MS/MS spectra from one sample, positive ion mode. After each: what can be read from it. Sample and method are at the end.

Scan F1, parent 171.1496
55.0551 10 [C4H7+ (C5H12N2O lost)]
72.0452 94 [C3H6NO+ (C6H13N lost)]
83.0863 26 [C6H11+ (C3H8N2O lost)]
89.0716 100 [C3H9N2O+ (C6H10 lost)]
125.9611 5
130.9669 4
148.9771 11
171.1496 81 [precursor]
Assignment: Ion C9H19N2O+, likely [M+H]+ of C9H18N2O; structure open. Confidence 0.90. Retention 450 s.
Candidates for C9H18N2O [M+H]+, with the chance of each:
- 3-Cyclohexyl-1,1-dimethylurea, CN(C)C(=O)NC1CCCCC1: 28%
- other: 72%

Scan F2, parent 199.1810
55.0549 4
74.0972 100 [C4H12N+ (C7H11NO lost)]
80.0104 4
83.0858 9 [C6H11+ (C5H12N2O lost)]
100.0759 27 [C5H10NO+ (C6H13N lost)]
194.9439 7
199.1811 23 [precursor]
Assignment: Ion C11H23N2O+, likely [M+H]+ of C11H22N2O; structure open. Confidence 0.95. Retention 439 s.
Candidates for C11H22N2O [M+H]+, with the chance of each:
- 3-cyclohexyl-1,1-diethylurea, CCN(CC)C(=O)NC1CCCCC1: 20%
- other: 80%

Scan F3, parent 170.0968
92.0501 13 [C6H6N+ (C6H6 lost)]
93.0580 14 [C6H7N+•]
111.9051 3
170.0968 100 [precursor]
Assignment: The ion is C12H12N+. Confidence 1.00. Retention 454 s.

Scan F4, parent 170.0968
92.0504 17 [C6H6N+ (C6H6 lost)]
93.0580 12 [C6H7N+•]
146.9611 3
170.0968 100 [precursor]
Assignment: The ion is C12H12N+. Confidence 1.00. Retention 446 s.

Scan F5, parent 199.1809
72.0451 4 [C3H6NO+ (C8H17N lost)]
74.0972 100 [C4H12N+ (C7H11NO lost)]
83.0861 8 [C6H11+ (C5H12N2O lost)]
100.0762 33 [C5H10NO+ (C6H13N lost)]
194.9424 8
199.1804 25 [precursor]
Assignment: Ion C11H23N2O+, likely [M+H]+ of C11H22N2O; structure open. Likely class: Organic carbonic acids and derivatives. Confidence 0.96. Retention 451 s.
Candidates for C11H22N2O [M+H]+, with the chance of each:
- 3-cyclohexyl-1,1-diethylurea, CCN(CC)C(=O)NC1CCCCC1: 20%
- other: 80%

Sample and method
Acquired on: Q Exactive HF
Study design: Native metabolomics: purified E.coli CutA protein was flow-injected against cell extracts to find bound small molecules. Extracts came from E.coli BW25113 and Synechococcus elongatus PCC 7942, wild type or cutA deletion, extracted with 20% or 80% methanol, with medium controls.
Run details: treatment: CutA protein flow injection; medium: BG11; extract: 20% methanol; run type: medium control
Study: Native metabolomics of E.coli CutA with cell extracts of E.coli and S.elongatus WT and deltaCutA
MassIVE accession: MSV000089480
